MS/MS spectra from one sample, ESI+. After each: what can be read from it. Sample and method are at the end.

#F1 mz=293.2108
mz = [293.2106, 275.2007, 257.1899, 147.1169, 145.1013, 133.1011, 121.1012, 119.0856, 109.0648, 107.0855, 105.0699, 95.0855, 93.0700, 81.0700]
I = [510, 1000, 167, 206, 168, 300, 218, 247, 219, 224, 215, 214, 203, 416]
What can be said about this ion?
Composition C18H29O3+; not identified further. Likely class: Fatty Acyls. (p = 1.00). RT = 225 s.
Peak assignments: m/z 81.0700 C6H9+ | m/z 93.0700 C7H9+ | m/z 95.0855 C7H11+ loss of C11H18O3 | m/z 105.0699 C8H9+ loss of C10H20O3 | m/z 107.0855 C8H11+ loss of C10H18O3 | m/z 109.0648 C7H9O+ loss of C11H20O2 | m/z 119.0856 C9H11+ loss of C9H18O3 | m/z 133.1011 C10H13+ loss of C8H16O3 | m/z 145.1013 C11H13+ loss of C7H16O3 | m/z 147.1169 C11H15+ loss of C7H14O3 | m/z 257.1899 C18H25O+ loss of 2 H2O | m/z 275.2007 C18H27O2+ loss of H2O | m/z 293.2106 C18H29O3+ precursor

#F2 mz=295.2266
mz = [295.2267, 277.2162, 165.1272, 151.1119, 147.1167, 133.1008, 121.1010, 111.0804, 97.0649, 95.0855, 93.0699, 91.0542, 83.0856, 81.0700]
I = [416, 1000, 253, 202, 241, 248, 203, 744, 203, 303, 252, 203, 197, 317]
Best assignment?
Composition C18H31O3+; not identified further. (p = 1.00). RT = 227 s.
Peak assignments: m/z 81.0700 C6H9+ | m/z 83.0856 C6H11+ | m/z 91.0542 C7H7+ | m/z 93.0699 C7H9+ | m/z 95.0855 C7H11+ | m/z 97.0649 C6H9O+ loss of C12H22O2 | m/z 111.0804 C7H11O+ loss of C11H20O2 | m/z 133.1008 C10H13+ loss of C8H18O3 | m/z 147.1167 C11H15+ loss of C7H16O3 | m/z 151.1119 C10H15O+ loss of C8H16O2 | m/z 165.1272 C11H17O+ loss of C7H14O2 | m/z 277.2162 C18H29O2+ loss of H2O | m/z 295.2267 C18H31O3+ precursor

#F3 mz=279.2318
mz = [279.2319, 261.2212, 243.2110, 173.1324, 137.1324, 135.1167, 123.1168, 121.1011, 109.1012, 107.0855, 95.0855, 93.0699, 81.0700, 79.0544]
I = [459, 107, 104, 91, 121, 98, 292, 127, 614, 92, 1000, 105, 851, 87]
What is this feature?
[M+H]+ of FA 18:3, C18H30O2; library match, given at the level the spectrum supports. RT = 245 s.
Peak assignments: m/z 79.0544 C6H7+ | m/z 81.0700 C6H9+ loss of C12H22O2 | m/z 93.0699 C7H9+ loss of C11H22O2 | m/z 95.0855 C7H11+ loss of C11H20O2 | m/z 107.0855 C8H11+ loss of C10H20O2 | m/z 109.1012 C8H13+ loss of C10H18O2 | m/z 123.1168 C9H15+ loss of C9H16O2 | m/z 135.1167 C10H15+ loss of C8H16O2 | m/z 137.1324 C10H17+ loss of C8H14O2 | m/z 243.2110 C18H27+ loss of 2 H2O | m/z 261.2212 C18H29O+ loss of H2O | m/z 279.2319 C18H31O2+ precursor

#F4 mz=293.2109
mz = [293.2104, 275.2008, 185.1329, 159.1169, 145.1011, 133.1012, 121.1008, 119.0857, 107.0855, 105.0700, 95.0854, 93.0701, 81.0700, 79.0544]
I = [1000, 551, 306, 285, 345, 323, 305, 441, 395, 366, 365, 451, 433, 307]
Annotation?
Composition C18H29O3+; not identified further. (p = 1.00). RT = 247 s.
Peak assignments: m/z 79.0544 C6H7+ | m/z 81.0700 C6H9+ | m/z 93.0701 C7H9+ | m/z 95.0854 C7H11+ loss of C11H18O3 | m/z 105.0700 C8H9+ loss of C10H20O3 | m/z 107.0855 C8H11+ loss of C10H18O3 | m/z 119.0857 C9H11+ loss of C9H18O3 | m/z 133.1012 C10H13+ loss of C8H16O3 | m/z 145.1011 C11H13+ loss of C7H16O3 | m/z 159.1169 C12H15+ loss of C6H14O3 | m/z 275.2008 C18H27O2+ loss of H2O | m/z 293.2104 C18H29O3+ precursor

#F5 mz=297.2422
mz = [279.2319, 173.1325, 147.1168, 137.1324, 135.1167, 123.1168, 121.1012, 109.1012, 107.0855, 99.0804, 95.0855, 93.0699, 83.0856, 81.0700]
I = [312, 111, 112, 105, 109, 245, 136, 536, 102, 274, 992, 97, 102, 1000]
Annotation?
Composition C18H33O3+; not identified further. (p = 1.00). RT = 244 s.
Peak assignments: m/z 81.0700 C6H9+ | m/z 83.0856 C6H11+ | m/z 93.0699 C7H9+ | m/z 95.0855 C7H11+ | m/z 99.0804 C6H11O+ loss of C12H22O2 | m/z 107.0855 C8H11+ loss of C10H22O3 | m/z 109.1012 C8H13+ loss of C10H20O3 | m/z 123.1168 C9H15+ loss of C9H18O3 | m/z 135.1167 C10H15+ loss of C8H18O3 | m/z 137.1324 C10H17+ loss of C8H16O3 | m/z 147.1168 C11H15+ loss of C7H18O3 | m/z 279.2319 C18H31O2+ loss of H2O

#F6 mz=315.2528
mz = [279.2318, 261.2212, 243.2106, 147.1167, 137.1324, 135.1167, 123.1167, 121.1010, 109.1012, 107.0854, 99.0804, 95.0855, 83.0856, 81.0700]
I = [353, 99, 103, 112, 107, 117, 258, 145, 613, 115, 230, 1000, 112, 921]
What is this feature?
C18H35O4+; most likely C18H34O4 as [M+H]+. No structure assigned. (p = 0.81). RT = 238 s.
Possible structures for C18H34O4 [M+H]+ (probability): 18-hydroxy-(9,10)-epoxy-octadecanoate, O=C(O)CCCCCCCC1OC1CCCCCCCCO: 0.10 | not listed: 0.90
Peak assignments: m/z 81.0700 C6H9+ | m/z 83.0856 C6H11+ | m/z 95.0855 C7H11+ | m/z 99.0804 C6H11O+ | m/z 107.0854 C8H11+ | m/z 109.1012 C8H13+ | m/z 123.1167 C9H15+ loss of C9H20O4 | m/z 135.1167 C10H15+ loss of C8H20O4 | m/z 137.1324 C10H17+ loss of C8H18O4 | m/z 147.1167 C11H15+ loss of C7H20O4 | m/z 243.2106 C18H27+ loss of H8O4 | m/z 261.2212 C18H29O+ loss of 3 H2O | m/z 279.2318 C18H31O2+ loss of 2 H2O

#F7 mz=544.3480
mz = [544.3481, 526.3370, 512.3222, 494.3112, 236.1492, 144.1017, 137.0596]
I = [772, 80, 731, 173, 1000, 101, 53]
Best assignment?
Ion C28H50NO9+; neutral C28H49NO9, RDBE 5; structure open. RT = 234 s.
Peak assignments: m/z 137.0596 C8H9O2+ | m/z 144.1017 C7H14NO2+ | m/z 236.1492 C10H22NO5+ | m/z 494.3112 C27H44NO7+ loss of CH6O2 | m/z 512.3222 C27H46NO8+ loss of CH4O | m/z 526.3370 C28H48NO8+ loss of H2O | m/z 544.3481 C28H50NO9+ precursor

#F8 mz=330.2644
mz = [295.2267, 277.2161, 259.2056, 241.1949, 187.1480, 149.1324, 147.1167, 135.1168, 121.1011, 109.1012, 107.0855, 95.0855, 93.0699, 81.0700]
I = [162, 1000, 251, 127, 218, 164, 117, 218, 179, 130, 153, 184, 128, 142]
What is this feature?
C18H36NO4+; most likely C18H32O4 as [M+NH4]+. No structure assigned. (p = 0.91). RT = 250 s.
Peak assignments: m/z 81.0700 C6H9+ | m/z 93.0699 C7H9+ | m/z 95.0855 C7H11+ | m/z 107.0855 C8H11+ | m/z 109.1012 C8H13+ | m/z 135.1168 C10H15+ loss of C8H21NO4 | m/z 147.1167 C11H15+ loss of C7H21NO4 | m/z 149.1324 C11H17+ loss of C7H19NO4 | m/z 241.1949 C18H25+ loss of H11NO4 | m/z 259.2056 C18H27O+ loss of H9NO3 | m/z 277.2161 C18H29O2+ loss of 2 H2O + NH3 | m/z 295.2267 C18H31O3+ loss of H2O + NH3

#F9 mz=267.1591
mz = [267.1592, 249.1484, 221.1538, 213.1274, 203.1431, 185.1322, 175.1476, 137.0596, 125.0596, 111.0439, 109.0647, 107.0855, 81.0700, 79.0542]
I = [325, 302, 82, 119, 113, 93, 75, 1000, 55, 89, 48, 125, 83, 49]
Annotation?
Composition C15H23O4+; not identified further. (p = 1.00). RT = 250 s.
Peak assignments: m/z 79.0542 C6H7+ loss of C9H16O4 | m/z 81.0700 C6H9+ loss of C9H14O4 | m/z 107.0855 C8H11+ loss of C7H12O4 | m/z 109.0647 C7H9O+ loss of C8H14O3 | m/z 111.0439 C6H7O2+ loss of C9H16O2 | m/z 125.0596 C7H9O2+ loss of C8H14O2 | m/z 137.0596 C8H9O2+ loss of C7H14O2 | m/z 175.1476 C13H19+ loss of C2H4O4 | m/z 185.1322 C14H17+ loss of CH6O4 | m/z 203.1431 C14H19O+ loss of CH2O2 + H2O | m/z 213.1274 C15H17O+ loss of 3 H2O | m/z 221.1538 C14H21O2+ loss of CH2O2 | m/z 249.1484 C15H21O3+ loss of H2O | m/z 267.1592 C15H23O4+ precursor

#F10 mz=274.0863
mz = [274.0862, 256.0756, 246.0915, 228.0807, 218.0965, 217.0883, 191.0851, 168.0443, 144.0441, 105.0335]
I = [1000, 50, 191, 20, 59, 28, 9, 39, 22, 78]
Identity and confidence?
C18H12NO2+; most likely C18H11NO2 as [M+H]+. No structure assigned. (p = 0.91). RT = 250 s.
Possible structures for C18H11NO2 [M+H]+ (probability): 2-(1H-indol-3-yl)naphthalene-1,4-dione, O=C1C=C(c2c[nH]c3ccccc23)C(=O)c2ccccc21: 0.12 | 1-phenyl-9H-carbazole-3,4-dione, O=C1C=C(c2ccccc2)c2[nH]c3ccccc3c2C1=O: 0.06 | Quinoline Yellow SS, O=C1c2ccccc2C(=O)C1c1ccc2ccccc2n1: 0.05 | O=C1C=C(c2ccccc2)C(=O)c2c1[nH]c1ccccc21 (in silico): 0.05 | not listed: 0.72
Peak assignments: m/z 105.0335 C7H5O+ loss of C11H7NO | m/z 144.0441 C9H6NO+ loss of C9H6O | m/z 168.0443 C11H6NO+ loss of C7H6O | m/z 191.0851 C15H11+ loss of C3HNO2 | m/z 217.0883 C16H11N+• | m/z 218.0965 C16H12N+ loss of C2O2 | m/z 228.0807 C17H10N+ loss of CH2O2 | m/z 246.0915 C17H12NO+ loss of CO | m/z 256.0756 C18H10NO+ loss of H2O | m/z 274.0862 C18H12NO2+ precursor

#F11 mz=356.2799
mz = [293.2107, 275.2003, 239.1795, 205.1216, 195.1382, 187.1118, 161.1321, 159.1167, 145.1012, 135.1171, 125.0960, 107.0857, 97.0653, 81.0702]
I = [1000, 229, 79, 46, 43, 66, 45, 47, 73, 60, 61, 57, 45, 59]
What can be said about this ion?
Best ion formula, uncertain: C20H38NO4+. (p = 0.80). RT = 244 s.
Peak assignments: m/z 81.0702 C6H9+ | m/z 97.0653 C6H9O+ | m/z 107.0857 C8H11+ | m/z 125.0960 C8H13O+ | m/z 135.1171 C10H15+ | m/z 145.1012 C11H13+ | m/z 159.1167 C12H15+ loss of C8H23NO4 | m/z 161.1321 C12H17+ loss of C8H21NO4 | m/z 187.1118 C13H15O+ loss of C7H23NO3 | m/z 195.1382 C12H19O2+ loss of C8H19NO2 | m/z 239.1795 C18H23+ loss of C2H15NO4 | m/z 275.2003 C18H27O2+ loss of C2H11NO2 | m/z 293.2107 C18H29O3+ loss of C2H9NO

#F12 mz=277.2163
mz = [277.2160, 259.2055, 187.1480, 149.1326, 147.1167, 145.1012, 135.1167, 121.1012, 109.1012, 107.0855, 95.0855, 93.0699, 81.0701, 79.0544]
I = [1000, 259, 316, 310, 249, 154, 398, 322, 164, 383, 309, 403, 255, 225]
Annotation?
Composition C18H29O2+; not identified further. (p = 1.00). RT = 249 s.
Peak assignments: m/z 79.0544 C6H7+ loss of C12H22O2 | m/z 81.0701 C6H9+ loss of C12H20O2 | m/z 93.0699 C7H9+ loss of C11H20O2 | m/z 95.0855 C7H11+ loss of C11H18O2 | m/z 107.0855 C8H11+ loss of C10H18O2 | m/z 109.1012 C8H13+ loss of C10H16O2 | m/z 135.1167 C10H15+ loss of C8H14O2 | m/z 145.1012 C11H13+ loss of C7H16O2 | m/z 147.1167 C11H15+ loss of C7H14O2 | m/z 149.1326 C11H17+ loss of C7H12O2 | m/z 187.1480 C14H19+ loss of C4H10O2 | m/z 259.2055 C18H27O+ loss of H2O | m/z 277.2160 C18H29O2+ precursor

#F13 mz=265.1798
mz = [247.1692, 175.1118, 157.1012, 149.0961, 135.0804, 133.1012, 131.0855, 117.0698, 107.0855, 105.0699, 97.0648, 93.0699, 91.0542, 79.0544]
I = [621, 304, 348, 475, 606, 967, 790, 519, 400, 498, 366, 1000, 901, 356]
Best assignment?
Composition C16H25O3+; not identified further. (p = 1.00). RT = 222 s.
Peak assignments: m/z 79.0544 C6H7+ loss of C10H18O3 | m/z 91.0542 C7H7+ loss of C9H18O3 | m/z 93.0699 C7H9+ loss of C9H16O3 | m/z 97.0648 C6H9O+ loss of C10H16O2 | m/z 105.0699 C8H9+ loss of C8H16O3 | m/z 107.0855 C8H11+ loss of C8H14O3 | m/z 117.0698 C9H9+ loss of C7H16O3 | m/z 131.0855 C10H11+ loss of C6H14O3 | m/z 133.1012 C10H13+ loss of C6H12O3 | m/z 135.0804 C9H11O+ loss of C7H14O2 | m/z 149.0961 C10H13O+ loss of C6H12O2 | m/z 175.1118 C12H15O+ loss of C4H10O2 | m/z 247.1692 C16H23O2+ loss of H2O

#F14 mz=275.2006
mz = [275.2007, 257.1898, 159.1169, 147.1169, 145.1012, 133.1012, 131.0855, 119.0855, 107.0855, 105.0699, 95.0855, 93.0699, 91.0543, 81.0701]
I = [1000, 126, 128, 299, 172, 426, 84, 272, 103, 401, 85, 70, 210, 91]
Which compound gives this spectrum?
Composition C18H27O2+; not identified further. (p = 1.00). RT = 233 s.
Peak assignments: m/z 81.0701 C6H9+ loss of C12H18O2 | m/z 91.0543 C7H7+ loss of C11H20O2 | m/z 93.0699 C7H9+ loss of C11H18O2 | m/z 95.0855 C7H11+ loss of C11H16O2 | m/z 105.0699 C8H9+ loss of C10H18O2 | m/z 107.0855 C8H11+ loss of C10H16O2 | m/z 119.0855 C9H11+ loss of C9H16O2 | m/z 131.0855 C10H11+ loss of C8H16O2 | m/z 133.1012 C10H13+ loss of C8H14O2 | m/z 145.1012 C11H13+ loss of C7H14O2 | m/z 147.1169 C11H15+ loss of C7H12O2 | m/z 159.1169 C12H15+ loss of C6H12O2 | m/z 257.1898 C18H25O+ loss of H2O | m/z 275.2007 C18H27O2+ precursor

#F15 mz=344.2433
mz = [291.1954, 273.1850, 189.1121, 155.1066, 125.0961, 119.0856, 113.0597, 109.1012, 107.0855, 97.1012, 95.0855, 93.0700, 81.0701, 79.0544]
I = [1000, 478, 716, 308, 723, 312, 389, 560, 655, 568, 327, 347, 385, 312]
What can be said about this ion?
C18H34NO5+; most likely C18H30O5 as [M+NH4]+. No structure assigned. (p = 0.99). RT = 219 s.
Peak assignments: m/z 79.0544 C6H7+ | m/z 81.0701 C6H9+ | m/z 93.0700 C7H9+ | m/z 95.0855 C7H11+ | m/z 97.1012 C7H13+ | m/z 107.0855 C8H11+ | m/z 109.1012 C8H13+ | m/z 113.0597 C6H9O2+ | m/z 119.0856 C9H11+ | m/z 125.0961 C8H13O+ | m/z 155.1066 C9H15O2+ loss of C9H19NO3 | m/z 189.1121 C9H17O4+ loss of C9H17NO | m/z 273.1850 C18H25O2+ loss of H9NO3 | m/z 291.1954 C18H27O3+ loss of 2 H2O + NH3

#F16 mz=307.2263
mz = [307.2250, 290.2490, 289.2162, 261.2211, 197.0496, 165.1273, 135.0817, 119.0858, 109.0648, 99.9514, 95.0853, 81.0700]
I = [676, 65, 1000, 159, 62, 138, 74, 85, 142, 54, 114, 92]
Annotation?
Composition C19H31O3+; not identified further. (p = 1.00). RT = 246 s.
Peak assignments: m/z 81.0700 C6H9+ | m/z 95.0853 C7H11+ | m/z 109.0648 C7H9O+ loss of C12H22O2 | m/z 119.0858 C9H11+ loss of C10H20O3 | m/z 165.1273 C11H17O+ loss of C8H14O2 | m/z 261.2211 C18H29O+ loss of CH2O2 | m/z 289.2162 C19H29O2+ loss of H2O | m/z 307.2250 C19H31O3+ precursor

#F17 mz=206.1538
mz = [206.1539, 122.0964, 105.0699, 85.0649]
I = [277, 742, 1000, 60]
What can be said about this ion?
C13H20NO+; most likely C13H19NO as [M+H]+. No structure assigned. Likely class: Fatty Acyls. (p = 1.00). RT = 224 s.
Possible structures for C13H19NO [M+H]+ (probability): N-(2-phenylethyl)pentanamide, CCCCC(=O)NCCc1ccccc1: 0.19 | 3-methyl-n-(2-phenylethyl)butanamide, CC(C)CC(=O)NCCc1ccccc1: 0.19 | 2-Methylbutyric acid 2-phenylethylamide, CCC(C)C(=O)NCCc1ccccc1: 0.03 | not listed: 0.59
Peak assignments: m/z 85.0649 C5H9O+ loss of C8H11N | m/z 105.0699 C8H9+ loss of C5H11NO | m/z 122.0964 C8H12N+ loss of C5H8O | m/z 206.1539 C13H20NO+ precursor

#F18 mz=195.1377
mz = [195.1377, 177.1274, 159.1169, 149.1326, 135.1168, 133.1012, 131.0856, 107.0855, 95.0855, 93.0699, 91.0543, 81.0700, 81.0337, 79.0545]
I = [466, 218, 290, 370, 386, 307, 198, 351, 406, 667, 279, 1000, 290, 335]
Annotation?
Composition C12H19O2+; not identified further. (p = 1.00). RT = 228 s.
Peak assignments: m/z 79.0545 C6H7+ loss of C6H12O2 | m/z 81.0337 C5H5O+ loss of C7H14O | m/z 81.0700 C6H9+ loss of C6H10O2 | m/z 91.0543 C7H7+ loss of C5H12O2 | m/z 93.0699 C7H9+ loss of C5H10O2 | m/z 95.0855 C7H11+ loss of C5H8O2 | m/z 107.0855 C8H11+ loss of C4H8O2 | m/z 131.0856 C10H11+ loss of C2H8O2 | m/z 133.1012 C10H13+ loss of C2H6O2 | m/z 135.1168 C10H15+ loss of C2H4O2 | m/z 149.1326 C11H17+ loss of CH2O2 | m/z 159.1169 C12H15+ loss of 2 H2O | m/z 177.1274 C12H17O+ loss of H2O | m/z 195.1377 C12H19O2+ precursor

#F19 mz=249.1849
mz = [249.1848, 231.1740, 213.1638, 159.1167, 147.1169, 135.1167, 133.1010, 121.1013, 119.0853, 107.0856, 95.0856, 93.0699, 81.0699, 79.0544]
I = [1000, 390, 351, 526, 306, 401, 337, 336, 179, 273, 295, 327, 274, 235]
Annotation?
Composition C16H25O2+; not identified further. (p = 1.00). RT = 224 s.
Peak assignments: m/z 79.0544 C6H7+ loss of C10H18O2 | m/z 81.0699 C6H9+ loss of C10H16O2 | m/z 93.0699 C7H9+ loss of C9H16O2 | m/z 95.0856 C7H11+ loss of C9H14O2 | m/z 107.0856 C8H11+ loss of C8H14O2 | m/z 119.0853 C9H11+ loss of C7H14O2 | m/z 133.1010 C10H13+ loss of C6H12O2 | m/z 135.1167 C10H15+ loss of C6H10O2 | m/z 147.1169 C11H15+ loss of C5H10O2 | m/z 159.1167 C12H15+ loss of C4H10O2 | m/z 213.1638 C16H21+ loss of 2 H2O | m/z 231.1740 C16H23O+ loss of H2O | m/z 249.1848 C16H25O2+ precursor

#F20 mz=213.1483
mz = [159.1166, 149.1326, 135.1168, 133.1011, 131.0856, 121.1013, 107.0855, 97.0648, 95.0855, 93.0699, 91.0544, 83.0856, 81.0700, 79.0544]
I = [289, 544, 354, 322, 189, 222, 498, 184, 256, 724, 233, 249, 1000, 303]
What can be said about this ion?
Composition C12H21O3+; not identified further. (p = 1.00). RT = 217 s.
Peak assignments: m/z 79.0544 C6H7+ loss of C6H14O3 | m/z 81.0700 C6H9+ loss of C6H12O3 | m/z 83.0856 C6H11+ loss of C6H10O3 | m/z 91.0544 C7H7+ loss of C5H14O3 | m/z 93.0699 C7H9+ loss of C5H12O3 | m/z 95.0855 C7H11+ loss of C5H10O3 | m/z 97.0648 C6H9O+ loss of C6H12O2 | m/z 107.0855 C8H11+ loss of C4H10O3 | m/z 131.0856 C10H11+ loss of C2H10O3 | m/z 133.1011 C10H13+ loss of C2H8O3 | m/z 135.1168 C10H15+ loss of C2H6O3 | m/z 149.1326 C11H17+ loss of CH2O2 + H2O | m/z 159.1166 C12H15+ loss of 3 H2O

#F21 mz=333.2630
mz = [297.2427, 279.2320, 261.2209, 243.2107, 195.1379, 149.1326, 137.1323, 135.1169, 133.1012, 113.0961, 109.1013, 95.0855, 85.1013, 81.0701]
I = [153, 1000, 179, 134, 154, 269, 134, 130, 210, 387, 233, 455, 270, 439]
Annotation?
C18H37O5+; most likely C18H36O5 as [M+H]+. No structure assigned. (p = 0.96). RT = 220 s.
Possible structures for C18H36O5 [M+H]+ (probability): CCCCCC(O)C(O)CC(O)CCCCCCCCC(=O)O (in silico): 0.05 | 9,10,13-trihydroxystearic acid, CCCCCC(O)CCC(O)C(O)CCCCCCCC(=O)O: 0.04 | 9,12,13-trihydroxyoctadecanoic acid, CCCCCC(O)C(O)CCC(O)CCCCCCCC(=O)O (in silico): 0.03 | not listed: 0.88
Peak assignments: m/z 81.0701 C6H9+ | m/z 85.1013 C6H13+ | m/z 95.0855 C7H11+ | m/z 109.1013 C8H13+ | m/z 113.0961 C7H13O+ | m/z 133.1012 C10H13+ | m/z 135.1169 C10H15+ loss of C8H22O5 | m/z 137.1323 C10H17+ loss of C8H20O5 | m/z 149.1326 C11H17+ loss of C7H20O5 | m/z 243.2107 C18H27+ loss of H10O5 | m/z 261.2209 C18H29O+ loss of H8O4 | m/z 279.2320 C18H31O2+ loss of 3 H2O | m/z 297.2427 C18H33O3+ loss of 2 H2O

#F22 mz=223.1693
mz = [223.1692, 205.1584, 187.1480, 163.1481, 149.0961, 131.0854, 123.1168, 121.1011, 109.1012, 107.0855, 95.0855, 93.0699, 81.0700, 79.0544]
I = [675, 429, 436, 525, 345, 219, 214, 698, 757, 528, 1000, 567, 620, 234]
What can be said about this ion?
Composition C14H23O2+; not identified further. (p = 1.00). RT = 242 s.
Peak assignments: m/z 79.0544 C6H7+ loss of C8H16O2 | m/z 81.0700 C6H9+ loss of C8H14O2 | m/z 93.0699 C7H9+ loss of C7H14O2 | m/z 95.0855 C7H11+ loss of C7H12O2 | m/z 107.0855 C8H11+ loss of C6H12O2 | m/z 109.1012 C8H13+ loss of C6H10O2 | m/z 123.1168 C9H15+ loss of C5H8O2 | m/z 149.0961 C10H13O+ loss of C4H10O | m/z 163.1481 C12H19+ loss of C2H4O2 | m/z 187.1480 C14H19+ loss of 2 H2O | m/z 205.1584 C14H21O+ loss of H2O | m/z 223.1692 C14H23O2+ precursor

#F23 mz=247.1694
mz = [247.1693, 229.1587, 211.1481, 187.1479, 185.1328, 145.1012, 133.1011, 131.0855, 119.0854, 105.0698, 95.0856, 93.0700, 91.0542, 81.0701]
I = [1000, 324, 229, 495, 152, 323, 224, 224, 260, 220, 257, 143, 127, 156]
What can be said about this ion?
Composition C16H23O2+; not identified further. (p = 1.00). RT = 218 s.
Peak assignments: m/z 81.0701 C6H9+ loss of C10H14O2 | m/z 91.0542 C7H7+ loss of C9H16O2 | m/z 93.0700 C7H9+ loss of C9H14O2 | m/z 95.0856 C7H11+ loss of C9H12O2 | m/z 105.0698 C8H9+ loss of C8H14O2 | m/z 119.0854 C9H11+ loss of C7H12O2 | m/z 131.0855 C10H11+ loss of C6H12O2 | m/z 133.1011 C10H13+ loss of C6H10O2 | m/z 145.1012 C11H13+ loss of C5H10O2 | m/z 185.1328 C14H17+ loss of C2H6O2 | m/z 187.1479 C14H19+ loss of C2H4O2 | m/z 211.1481 C16H19+ loss of 2 H2O | m/z 229.1587 C16H21O+ loss of H2O | m/z 247.1693 C16H23O2+ precursor

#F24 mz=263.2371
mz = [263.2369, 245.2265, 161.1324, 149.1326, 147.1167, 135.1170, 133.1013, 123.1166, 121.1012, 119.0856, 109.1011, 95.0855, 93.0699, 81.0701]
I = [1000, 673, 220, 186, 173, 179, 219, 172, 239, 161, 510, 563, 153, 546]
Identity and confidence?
Composition C18H31O+; not identified further. Likely class: Fatty Acyls. (p = 1.00). RT = 258 s.
Peak assignments: m/z 81.0701 C6H9+ loss of C12H22O | m/z 93.0699 C7H9+ loss of C11H22O | m/z 95.0855 C7H11+ loss of C11H20O | m/z 109.1011 C8H13+ loss of C10H18O | m/z 119.0856 C9H11+ loss of C9H20O | m/z 123.1166 C9H15+ loss of C9H16O | m/z 133.1013 C10H13+ loss of C8H18O | m/z 135.1170 C10H15+ loss of C8H16O | m/z 147.1167 C11H15+ loss of C7H16O | m/z 149.1326 C11H17+ loss of C7H14O | m/z 161.1324 C12H17+ loss of C6H14O | m/z 245.2265 C18H29+ loss of H2O | m/z 263.2369 C18H31O+ precursor

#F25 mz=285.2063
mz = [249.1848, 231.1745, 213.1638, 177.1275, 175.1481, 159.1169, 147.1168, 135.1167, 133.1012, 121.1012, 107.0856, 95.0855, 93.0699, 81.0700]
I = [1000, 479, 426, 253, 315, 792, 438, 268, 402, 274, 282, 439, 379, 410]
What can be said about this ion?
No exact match. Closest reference: FA 18:2;O3 ([M+H-H2O]+ 311.2217), shifted by -26.0157 (-C2H2). That gives C16H29O4+. Treat the relationship as a lead only. RT = 222 s.
Peak assignments: m/z 81.0700 C6H9+ | m/z 93.0699 C7H9+ loss of C9H20O4 | m/z 95.0855 C7H11+ loss of C9H18O4 | m/z 107.0856 C8H11+ loss of C8H18O4 | m/z 133.1012 C10H13+ loss of C6H16O4 | m/z 135.1167 C10H15+ loss of C6H14O4 | m/z 147.1168 C11H15+ loss of C5H14O4 | m/z 213.1638 C16H21+ loss of H8O4 | m/z 231.1745 C16H23O+ loss of 3 H2O | m/z 249.1848 C16H25O2+ loss of 2 H2O

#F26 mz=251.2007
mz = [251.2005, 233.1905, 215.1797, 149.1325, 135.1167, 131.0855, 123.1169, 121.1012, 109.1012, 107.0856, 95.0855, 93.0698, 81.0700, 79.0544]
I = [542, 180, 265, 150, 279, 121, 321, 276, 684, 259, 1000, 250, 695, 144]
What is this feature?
Composition C16H27O2+; not identified further. Likely class: Fatty Acyls. (p = 1.00). RT = 215 s.
Peak assignments: m/z 79.0544 C6H7+ loss of C10H20O2 | m/z 81.0700 C6H9+ loss of C10H18O2 | m/z 93.0698 C7H9+ loss of C9H18O2 | m/z 95.0855 C7H11+ loss of C9H16O2 | m/z 107.0856 C8H11+ loss of C8H16O2 | m/z 109.1012 C8H13+ loss of C8H14O2 | m/z 123.1169 C9H15+ loss of C7H12O2 | m/z 131.0855 C10H11+ loss of C6H16O2 | m/z 135.1167 C10H15+ loss of C6H12O2 | m/z 149.1325 C11H17+ loss of C5H10O2 | m/z 215.1797 C16H23+ loss of 2 H2O | m/z 233.1905 C16H25O+ loss of H2O | m/z 251.2005 C16H27O2+ precursor

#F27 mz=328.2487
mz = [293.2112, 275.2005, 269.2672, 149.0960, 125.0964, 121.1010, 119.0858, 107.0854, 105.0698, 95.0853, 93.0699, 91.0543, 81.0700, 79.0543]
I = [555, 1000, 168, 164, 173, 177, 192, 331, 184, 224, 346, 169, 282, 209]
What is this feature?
Composition C18H34NO4+; not identified further. (p = 1.00). RT = 256 s.
Peak assignments: m/z 79.0543 C6H7+ | m/z 81.0700 C6H9+ | m/z 91.0543 C7H7+ | m/z 93.0699 C7H9+ | m/z 95.0853 C7H11+ | m/z 105.0698 C8H9+ | m/z 107.0854 C8H11+ | m/z 119.0858 C9H11+ | m/z 125.0964 C8H13O+ | m/z 149.0960 C10H13O+ loss of C8H21NO3 | m/z 275.2005 C18H27O2+ loss of 2 H2O + NH3 | m/z 293.2112 C18H29O3+ loss of H2O + NH3

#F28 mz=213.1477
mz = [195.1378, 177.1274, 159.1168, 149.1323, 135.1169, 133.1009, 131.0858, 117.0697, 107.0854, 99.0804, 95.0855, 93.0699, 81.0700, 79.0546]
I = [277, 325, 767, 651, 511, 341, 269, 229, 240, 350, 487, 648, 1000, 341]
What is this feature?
Composition C12H21O3+; not identified further. (p = 1.00). RT = 237 s.
Possible structures for C12H22O4 [M+H-H2O]+ (probability): Dodecanedioic acid, O=C(O)CCCCCCCCCCC(=O)O: 0.13 | not listed: 0.87
Peak assignments: m/z 79.0546 C6H7+ loss of C6H14O3 | m/z 81.0700 C6H9+ loss of C6H12O3 | m/z 93.0699 C7H9+ loss of C5H12O3 | m/z 95.0855 C7H11+ loss of C5H10O3 | m/z 99.0804 C6H11O+ loss of C6H10O2 | m/z 107.0854 C8H11+ loss of C4H10O3 | m/z 117.0697 C9H9+ loss of C3H12O3 | m/z 131.0858 C10H11+ loss of C2H10O3 | m/z 133.1009 C10H13+ loss of C2H8O3 | m/z 135.1169 C10H15+ loss of C2H6O3 | m/z 149.1323 C11H17+ loss of CH2O2 + H2O | m/z 159.1168 C12H15+ loss of 3 H2O | m/z 177.1274 C12H17O+ loss of 2 H2O | m/z 195.1378 C12H19O2+ loss of H2O

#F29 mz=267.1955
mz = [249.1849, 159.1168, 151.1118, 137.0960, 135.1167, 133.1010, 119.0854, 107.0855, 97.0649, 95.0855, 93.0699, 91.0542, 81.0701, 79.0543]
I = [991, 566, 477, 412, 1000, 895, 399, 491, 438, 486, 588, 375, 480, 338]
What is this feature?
C16H27O3+; most likely C16H26O3 as [M+H]+. No structure assigned. (p = 0.77). RT = 229 s.
Possible structures for C16H26O3 [M+H]+ (probability): 9-(5-propylfuran-2-yl)nonanoic acid, CCCc1ccc(CCCCCCCCC(=O)O)o1: 0.23 | 5-Butyl-2-furanoctanoic acid, CCCCc1ccc(CCCCCCCC(=O)O)o1: 0.13 | not listed: 0.64
Peak assignments: m/z 79.0543 C6H7+ loss of C10H20O3 | m/z 81.0701 C6H9+ loss of C10H18O3 | m/z 91.0542 C7H7+ loss of C9H20O3 | m/z 93.0699 C7H9+ loss of C9H18O3 | m/z 95.0855 C7H11+ loss of C9H16O3 | m/z 97.0649 C6H9O+ loss of C10H18O2 | m/z 107.0855 C8H11+ loss of C8H16O3 | m/z 119.0854 C9H11+ loss of C7H16O3 | m/z 133.1010 C10H13+ loss of C6H14O3 | m/z 135.1167 C10H15+ loss of C6H12O3 | m/z 137.0960 C9H13O+ loss of C7H14O2 | m/z 151.1118 C10H15O+ loss of C6H12O2 | m/z 249.1849 C16H25O2+ loss of H2O

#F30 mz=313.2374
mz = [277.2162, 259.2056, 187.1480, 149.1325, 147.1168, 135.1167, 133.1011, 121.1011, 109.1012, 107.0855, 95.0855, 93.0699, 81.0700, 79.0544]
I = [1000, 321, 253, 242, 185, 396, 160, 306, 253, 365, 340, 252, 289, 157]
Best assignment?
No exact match. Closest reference: FA 18:2;O3 ([M+H-H2O]+ 311.2217), shifted by +2.0157 (+H2). Ion formula C18H33O4+. Reads as two more hydrogens (a reduced form). Treat the relationship as a lead only. RT = 248 s.
Peak assignments: m/z 79.0544 C6H7+ | m/z 81.0700 C6H9+ | m/z 93.0699 C7H9+ | m/z 95.0855 C7H11+ | m/z 107.0855 C8H11+ | m/z 109.1012 C8H13+ | m/z 133.1011 C10H13+ loss of C8H20O4 | m/z 135.1167 C10H15+ loss of C8H18O4 | m/z 147.1168 C11H15+ loss of C7H18O4 | m/z 149.1325 C11H17+ loss of C7H16O4 | m/z 259.2056 C18H27O+ loss of 3 H2O | m/z 277.2162 C18H29O2+ loss of 2 H2O

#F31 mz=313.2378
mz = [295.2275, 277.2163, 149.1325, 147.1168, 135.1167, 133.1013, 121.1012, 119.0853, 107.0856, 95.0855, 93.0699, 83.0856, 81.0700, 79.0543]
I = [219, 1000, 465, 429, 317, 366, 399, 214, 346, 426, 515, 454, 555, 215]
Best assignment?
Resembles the [M+H-H2O]+ spectrum of FA 18:2;O3 (m/z 311.2217); the precursor differs by +H2. Ion formula C18H33O4+. Likely change: two more hydrogens (a reduced form). The scaffold is a hypothesis. RT = 214 s.
Peak assignments: m/z 79.0543 C6H7+ | m/z 81.0700 C6H9+ | m/z 83.0856 C6H11+ | m/z 93.0699 C7H9+ | m/z 95.0855 C7H11+ | m/z 107.0856 C8H11+ | m/z 119.0853 C9H11+ loss of C9H22O4 | m/z 133.1013 C10H13+ loss of C8H20O4 | m/z 135.1167 C10H15+ loss of C8H18O4 | m/z 147.1168 C11H15+ loss of C7H18O4 | m/z 149.1325 C11H17+ loss of C7H16O4 | m/z 277.2163 C18H29O2+ loss of 2 H2O | m/z 295.2275 C18H31O3+ loss of H2O

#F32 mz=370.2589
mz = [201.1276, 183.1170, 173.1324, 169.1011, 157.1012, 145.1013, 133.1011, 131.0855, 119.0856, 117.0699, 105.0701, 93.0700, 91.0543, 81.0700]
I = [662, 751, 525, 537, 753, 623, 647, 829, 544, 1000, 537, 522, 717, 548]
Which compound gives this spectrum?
Composition C20H36NO5+; not identified further. (p = 1.00). RT = 221 s.
Peak assignments: m/z 81.0700 C6H9+ | m/z 91.0543 C7H7+ | m/z 93.0700 C7H9+ | m/z 105.0701 C8H9+ | m/z 117.0699 C9H9+ | m/z 119.0856 C9H11+ | m/z 131.0855 C10H11+ | m/z 133.1011 C10H13+ | m/z 145.1013 C11H13+ | m/z 157.1012 C12H13+ | m/z 169.1011 C13H13+ | m/z 173.1324 C13H17+ loss of C7H19NO5 | m/z 183.1170 C14H15+ loss of C6H21NO5 | m/z 201.1276 C14H17O+ loss of C6H19NO4

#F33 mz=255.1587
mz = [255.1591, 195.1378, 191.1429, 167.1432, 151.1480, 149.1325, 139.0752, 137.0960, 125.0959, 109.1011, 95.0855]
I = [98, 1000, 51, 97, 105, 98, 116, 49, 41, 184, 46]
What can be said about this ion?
Composition C14H23O4+; not identified further. (p = 0.99). RT = 236 s.
Peak assignments: m/z 95.0855 C7H11+ loss of C7H12O4 | m/z 109.1011 C8H13+ loss of C6H10O4 | m/z 125.0959 C8H13O+ loss of C6H10O3 | m/z 137.0960 C9H13O+ loss of C5H10O3 | m/z 139.0752 C8H11O2+ loss of C6H12O2 | m/z 149.1325 C11H17+ loss of C3H6O4 | m/z 151.1480 C11H19+ loss of C3H4O4 | m/z 167.1432 C11H19O+ loss of C3H4O3 | m/z 191.1429 C13H19O+ loss of CH2O2 + H2O | m/z 195.1378 C12H19O2+ loss of C2H4O2 | m/z 255.1591 C14H23O4+ precursor

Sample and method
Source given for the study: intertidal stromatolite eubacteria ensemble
Acquired on: Q Exactive
Preparation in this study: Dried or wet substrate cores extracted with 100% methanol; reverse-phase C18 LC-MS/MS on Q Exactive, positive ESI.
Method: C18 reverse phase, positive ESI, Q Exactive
Extract: methanol (100%)
Setting: Lower of pool
Core depth: middle
Material: stromatolite substrate core
Time: day 2
Project: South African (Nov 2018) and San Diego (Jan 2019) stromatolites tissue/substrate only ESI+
